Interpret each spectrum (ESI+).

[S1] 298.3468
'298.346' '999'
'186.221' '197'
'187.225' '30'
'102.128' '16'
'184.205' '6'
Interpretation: The ion is C20H44N+. Class: Organonitrogen compounds. (p = 0.97). Observed at 6.0 min.
Peak assignments: 298.346 = precursor; 186.221 = C12H28N+ (loss of C8H16); 102.128 = C6H16N+ (loss of C14H28)

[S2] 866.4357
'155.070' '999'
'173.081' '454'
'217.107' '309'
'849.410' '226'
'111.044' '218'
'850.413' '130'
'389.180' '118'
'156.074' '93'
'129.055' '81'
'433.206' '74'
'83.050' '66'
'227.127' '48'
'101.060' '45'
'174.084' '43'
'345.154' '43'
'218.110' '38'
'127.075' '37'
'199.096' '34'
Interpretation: Unknown. Observed at 5.8 min.

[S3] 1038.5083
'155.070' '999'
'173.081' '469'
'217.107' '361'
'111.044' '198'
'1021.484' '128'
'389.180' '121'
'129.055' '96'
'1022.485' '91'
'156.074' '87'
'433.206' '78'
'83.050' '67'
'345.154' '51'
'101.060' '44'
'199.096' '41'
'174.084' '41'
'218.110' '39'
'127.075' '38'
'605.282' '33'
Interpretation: Unknown. Observed at 6.2 min.

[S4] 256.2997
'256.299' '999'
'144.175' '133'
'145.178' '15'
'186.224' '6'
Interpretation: The ion is C17H38N+. Class: Organonitrogen compounds. (p = 1.00). Observed at 6.0 min.
Peak assignments: 256.299 = precursor; 144.175 = C9H22N+ (loss of C8H16)

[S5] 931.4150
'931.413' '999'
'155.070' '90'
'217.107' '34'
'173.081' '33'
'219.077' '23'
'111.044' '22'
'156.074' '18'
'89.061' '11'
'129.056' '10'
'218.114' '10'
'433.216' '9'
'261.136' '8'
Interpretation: No confident match or formula. Observed at 5.6 min.

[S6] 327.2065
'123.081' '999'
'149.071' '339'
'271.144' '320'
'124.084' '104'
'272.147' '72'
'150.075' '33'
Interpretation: C20H27N2O2+; most likely C20H26N2O2 as [M+H]+. No structure assigned. Class: Benzene and substituted derivatives. (p = 0.97). Observed at 5.7 min.
Peak assignments: 271.144 = C16H19N2O2+ (loss of C4H8); 149.071 = C8H9N2O+ (loss of C12H18O); 123.081 = C8H11O+

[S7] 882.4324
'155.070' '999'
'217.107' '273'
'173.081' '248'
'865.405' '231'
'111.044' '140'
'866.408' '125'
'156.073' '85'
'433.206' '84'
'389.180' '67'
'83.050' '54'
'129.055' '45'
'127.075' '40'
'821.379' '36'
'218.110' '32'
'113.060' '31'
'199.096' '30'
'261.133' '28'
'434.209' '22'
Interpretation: C40H68NO20+; most likely C40H64O20 as [M+NH4]+. No structure assigned. (p = 0.92). Observed at 5.7 min.
Peak assignments: 866.408 = C39H64NO20+ (loss of CH4); 865.405 = C40H65O20+ (loss of NH3); 389.180 = C18H29O9+; 217.107 = C10H17O5+; 129.055 = C6H9O3+; 111.044 = C6H7O2+; 83.050 = C5H7O+

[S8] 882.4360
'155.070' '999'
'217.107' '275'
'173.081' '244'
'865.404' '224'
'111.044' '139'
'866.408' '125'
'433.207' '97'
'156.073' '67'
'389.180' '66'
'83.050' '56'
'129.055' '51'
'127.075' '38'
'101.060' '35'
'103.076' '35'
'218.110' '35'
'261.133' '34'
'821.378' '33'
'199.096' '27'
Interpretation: C40H68NO20+; most likely C40H64O20 as [M+NH4]+. No structure assigned. (p = 0.92). Observed at 5.9 min.
Peak assignments: 866.408 = C39H64NO20+ (loss of CH4); 865.404 = C40H65O20+ (loss of NH3); 433.207 = C20H33O10+; 389.180 = C18H29O9+; 217.107 = C10H17O5+; 129.055 = C6H9O3+; 111.044 = C6H7O2+; 83.050 = C5H7O+

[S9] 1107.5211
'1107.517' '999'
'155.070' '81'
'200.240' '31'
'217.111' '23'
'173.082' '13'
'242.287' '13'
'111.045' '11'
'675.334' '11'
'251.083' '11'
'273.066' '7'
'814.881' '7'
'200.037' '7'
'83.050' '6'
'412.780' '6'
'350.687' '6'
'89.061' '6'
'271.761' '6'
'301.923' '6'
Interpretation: Unknown. Observed at 5.5 min.

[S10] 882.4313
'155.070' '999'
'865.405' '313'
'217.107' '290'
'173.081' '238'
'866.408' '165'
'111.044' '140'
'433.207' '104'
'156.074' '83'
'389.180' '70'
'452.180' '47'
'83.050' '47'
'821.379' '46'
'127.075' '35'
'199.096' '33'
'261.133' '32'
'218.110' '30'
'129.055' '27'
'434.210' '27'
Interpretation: C40H68NO20+; most likely C40H64O20 as [M+NH4]+. No structure assigned. (p = 0.92). Observed at 5.5 min.
Peak assignments: 866.408 = C39H64NO20+ (loss of CH4); 865.405 = C40H65O20+ (loss of NH3); 821.379 = C38H61O19+ (loss of C2H7NO); 452.180 = C18H30NO12+; 389.180 = C18H29O9+; 217.107 = C10H17O5+; 111.044 = C6H7O2+; 83.050 = C5H7O+

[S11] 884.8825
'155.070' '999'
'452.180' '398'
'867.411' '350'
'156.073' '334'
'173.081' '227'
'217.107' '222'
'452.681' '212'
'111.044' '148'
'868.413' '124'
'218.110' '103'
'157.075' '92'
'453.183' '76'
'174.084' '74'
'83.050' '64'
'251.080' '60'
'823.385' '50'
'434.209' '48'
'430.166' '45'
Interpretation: Not annotated. Observed at 5.6 min.

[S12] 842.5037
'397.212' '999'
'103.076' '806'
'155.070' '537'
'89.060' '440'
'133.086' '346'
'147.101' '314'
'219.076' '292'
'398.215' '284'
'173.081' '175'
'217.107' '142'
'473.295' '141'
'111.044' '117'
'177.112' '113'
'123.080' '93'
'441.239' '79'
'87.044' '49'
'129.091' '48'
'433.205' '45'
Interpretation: Not annotated. Observed at 6.0 min.

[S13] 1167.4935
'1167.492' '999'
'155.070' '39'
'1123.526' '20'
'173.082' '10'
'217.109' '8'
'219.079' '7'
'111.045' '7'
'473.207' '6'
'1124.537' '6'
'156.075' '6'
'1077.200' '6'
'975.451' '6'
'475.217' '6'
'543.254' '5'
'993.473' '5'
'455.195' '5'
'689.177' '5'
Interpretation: Not annotated. Observed at 5.7 min.

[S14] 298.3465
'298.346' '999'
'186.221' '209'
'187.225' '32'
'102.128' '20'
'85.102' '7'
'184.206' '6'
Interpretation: The ion is C20H44N+. Class: Organonitrogen compounds. (p = 0.97). Observed at 6.2 min.
Peak assignments: 298.346 = precursor; 186.221 = C12H28N+ (loss of C8H16); 102.128 = C6H16N+ (loss of C14H28)

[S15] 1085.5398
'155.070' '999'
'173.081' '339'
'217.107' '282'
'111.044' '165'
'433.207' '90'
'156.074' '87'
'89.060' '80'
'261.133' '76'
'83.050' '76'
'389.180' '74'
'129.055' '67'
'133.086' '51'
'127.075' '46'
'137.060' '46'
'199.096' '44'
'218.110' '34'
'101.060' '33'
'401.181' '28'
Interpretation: No annotation. Observed at 5.5 min.

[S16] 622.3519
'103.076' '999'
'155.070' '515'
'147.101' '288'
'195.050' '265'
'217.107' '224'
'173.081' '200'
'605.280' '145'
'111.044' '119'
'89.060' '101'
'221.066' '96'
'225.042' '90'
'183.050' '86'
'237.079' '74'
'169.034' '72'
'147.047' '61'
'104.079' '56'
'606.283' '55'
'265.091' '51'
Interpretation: Not annotated. Observed at 6.0 min.

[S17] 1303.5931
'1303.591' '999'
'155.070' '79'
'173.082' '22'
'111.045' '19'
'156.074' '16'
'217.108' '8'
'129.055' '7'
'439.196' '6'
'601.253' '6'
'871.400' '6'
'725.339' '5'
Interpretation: No confident match or formula. Observed at 6.5 min.

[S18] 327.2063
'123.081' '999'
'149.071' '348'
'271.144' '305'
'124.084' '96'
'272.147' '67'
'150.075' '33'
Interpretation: C20H27N2O2+; most likely C20H26N2O2 as [M+H]+. No structure assigned. Class: Benzene and substituted derivatives. (p = 0.97). Observed at 5.6 min.
Peak assignments: 271.144 = C16H19N2O2+ (loss of C4H8); 149.071 = C8H9N2O+ (loss of C12H18O); 123.081 = C8H11O+

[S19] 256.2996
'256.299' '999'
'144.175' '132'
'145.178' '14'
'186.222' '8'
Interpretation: The ion is C17H38N+. Class: Organonitrogen compounds. (p = 1.00). Observed at 5.9 min.
Peak assignments: 256.299 = precursor; 186.222 = C12H28N+ (loss of C5H10); 144.175 = C9H22N+ (loss of C8H16)

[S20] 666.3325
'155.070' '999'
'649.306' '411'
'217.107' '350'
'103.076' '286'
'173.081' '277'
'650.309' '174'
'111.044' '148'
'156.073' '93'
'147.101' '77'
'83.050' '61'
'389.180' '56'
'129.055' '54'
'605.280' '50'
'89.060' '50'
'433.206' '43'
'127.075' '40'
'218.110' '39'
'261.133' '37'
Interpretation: C30H52NO15+; most likely C30H48O15 as [M+NH4]+. No structure assigned. Class: Carboxylic acids and derivatives. (p = 0.94). Observed at 6.1 min.
Peak assignments: 649.306 = C30H49O15+ (loss of NH3); 605.280 = C28H45O14+ (loss of C2H7NO); 433.206 = C20H33O10+; 389.180 = C18H29O9+; 217.107 = C10H17O5+; 147.101 = C7H15O3+; 129.055 = C6H9O3+; 111.044 = C6H7O2+; 103.076 = C5H11O2+; 89.060 = C4H9O2+; 83.050 = C5H7O+
Possible structures for C30H48O15 [M+NH4]+ (probability): O=C1CCCCC(=O)OCCOCCOC(=O)CCCCC(=O)OCCOCCOC(=O)CCCCC(=O)OCCOCCO1 (in silico): 21%; something else: 79%

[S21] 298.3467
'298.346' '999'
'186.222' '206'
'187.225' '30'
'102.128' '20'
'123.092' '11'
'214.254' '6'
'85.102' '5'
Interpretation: The ion is C20H44N+. Class: Organonitrogen compounds. (p = 0.97). Observed at 6.3 min.
Peak assignments: 298.346 = precursor; 186.222 = C12H28N+ (loss of C8H16); 102.128 = C6H16N+ (loss of C14H28)

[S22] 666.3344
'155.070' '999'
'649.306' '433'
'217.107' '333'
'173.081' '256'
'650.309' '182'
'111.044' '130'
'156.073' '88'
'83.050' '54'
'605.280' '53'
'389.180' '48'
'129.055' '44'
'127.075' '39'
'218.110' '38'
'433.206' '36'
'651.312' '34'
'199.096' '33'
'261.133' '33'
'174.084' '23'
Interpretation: C30H52NO15+; most likely C30H48O15 as [M+NH4]+. No structure assigned. Class: Carboxylic acids and derivatives. (p = 0.96). Observed at 5.6 min.
Peak assignments: 649.306 = C30H49O15+ (loss of NH3); 605.280 = C28H45O14+ (loss of C2H7NO); 389.180 = C18H29O9+; 217.107 = C10H17O5+; 129.055 = C6H9O3+; 111.044 = C6H7O2+; 83.050 = C5H7O+
Possible structures for C30H48O15 [M+NH4]+ (probability): O=C1CCCCC(=O)OCCOCCOC(=O)CCCCC(=O)OCCOCCOC(=O)CCCCC(=O)OCCOCCO1 (in silico): 21%; something else: 79%

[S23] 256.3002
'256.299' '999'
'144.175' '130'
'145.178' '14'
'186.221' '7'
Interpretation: The ion is C17H38N+. Class: Organonitrogen compounds. (p = 1.00). Observed at 5.5 min.
Peak assignments: 256.299 = precursor; 186.221 = C12H28N+ (loss of C5H10); 144.175 = C9H22N+ (loss of C8H16)

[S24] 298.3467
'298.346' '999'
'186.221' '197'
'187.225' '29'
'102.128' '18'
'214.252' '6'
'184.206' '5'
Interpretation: The ion is C20H44N+. Class: Organonitrogen compounds. (p = 0.97). Observed at 6.1 min.
Peak assignments: 298.346 = precursor; 186.221 = C12H28N+ (loss of C8H16); 102.128 = C6H16N+ (loss of C14H28)

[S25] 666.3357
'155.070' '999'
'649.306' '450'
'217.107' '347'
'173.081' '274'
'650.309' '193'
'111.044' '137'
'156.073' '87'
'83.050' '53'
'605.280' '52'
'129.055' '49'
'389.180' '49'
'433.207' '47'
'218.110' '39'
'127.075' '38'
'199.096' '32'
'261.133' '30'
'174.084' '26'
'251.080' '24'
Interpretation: C30H52NO15+; most likely C30H48O15 as [M+NH4]+. No structure assigned. Class: Carboxylic acids and derivatives. (p = 0.96). Observed at 5.7 min.
Peak assignments: 649.306 = C30H49O15+ (loss of NH3); 605.280 = C28H45O14+ (loss of C2H7NO); 433.207 = C20H33O10+; 389.180 = C18H29O9+; 217.107 = C10H17O5+; 129.055 = C6H9O3+; 111.044 = C6H7O2+; 83.050 = C5H7O+
Possible structures for C30H48O15 [M+NH4]+ (probability): O=C1CCCCC(=O)OCCOCCOC(=O)CCCCC(=O)OCCOCCOC(=O)CCCCC(=O)OCCOCCO1 (in silico): 21%; something else: 79%

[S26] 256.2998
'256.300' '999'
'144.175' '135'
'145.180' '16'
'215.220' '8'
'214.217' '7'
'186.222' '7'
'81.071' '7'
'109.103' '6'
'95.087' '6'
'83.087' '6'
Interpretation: The ion is C17H38N+. Class: Organonitrogen compounds. (p = 1.00). Observed at 6.4 min.
Peak assignments: 256.300 = precursor; 186.222 = C12H28N+ (loss of C5H10); 144.175 = C9H22N+ (loss of C8H16); 83.087 = C6H11+ (loss of C11H27N)

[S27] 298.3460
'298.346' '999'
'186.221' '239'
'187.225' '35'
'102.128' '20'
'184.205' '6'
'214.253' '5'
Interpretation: The ion is C20H44N+. Class: Organonitrogen compounds. (p = 0.97). Observed at 5.9 min.
Peak assignments: 298.346 = precursor; 186.221 = C12H28N+ (loss of C8H16); 102.128 = C6H16N+ (loss of C14H28)

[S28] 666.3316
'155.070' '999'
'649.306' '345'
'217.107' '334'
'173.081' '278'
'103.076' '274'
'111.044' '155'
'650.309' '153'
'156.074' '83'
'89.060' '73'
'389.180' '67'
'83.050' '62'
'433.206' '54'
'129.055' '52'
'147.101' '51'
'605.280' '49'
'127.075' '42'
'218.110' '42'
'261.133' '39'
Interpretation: C30H52NO15+; most likely C30H48O15 as [M+NH4]+. No structure assigned. Class: Carboxylic acids and derivatives. (p = 0.94). Observed at 6.4 min.
Peak assignments: 649.306 = C30H49O15+ (loss of NH3); 605.280 = C28H45O14+ (loss of C2H7NO); 433.206 = C20H33O10+; 389.180 = C18H29O9+; 217.107 = C10H17O5+; 147.101 = C7H15O3+; 129.055 = C6H9O3+; 127.075 = C7H11O2+; 111.044 = C6H7O2+; 103.076 = C5H11O2+; 89.060 = C4H9O2+; 83.050 = C5H7O+
Possible structures for C30H48O15 [M+NH4]+ (probability): O=C1CCCCC(=O)OCCOCCOC(=O)CCCCC(=O)OCCOCCOC(=O)CCCCC(=O)OCCOCCO1 (in silico): 21%; something else: 79%

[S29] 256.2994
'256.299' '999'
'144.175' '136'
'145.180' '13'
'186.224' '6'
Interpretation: The ion is C17H38N+. Class: Organonitrogen compounds. (p = 1.00). Observed at 6.3 min.
Peak assignments: 256.299 = precursor; 144.175 = C9H22N+ (loss of C8H16)

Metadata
Organism or sample type: Homo sapiens
Acquired on: Q Exactive
Study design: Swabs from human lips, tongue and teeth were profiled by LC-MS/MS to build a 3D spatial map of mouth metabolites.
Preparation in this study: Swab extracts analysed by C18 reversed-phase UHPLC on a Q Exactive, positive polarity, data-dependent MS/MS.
Method: C18 RP-UHPLC, Q Exactive, positive mode
Material: mouth swab
Title: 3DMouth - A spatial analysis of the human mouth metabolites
Tags: Human, Swab, Mouth, Teeth
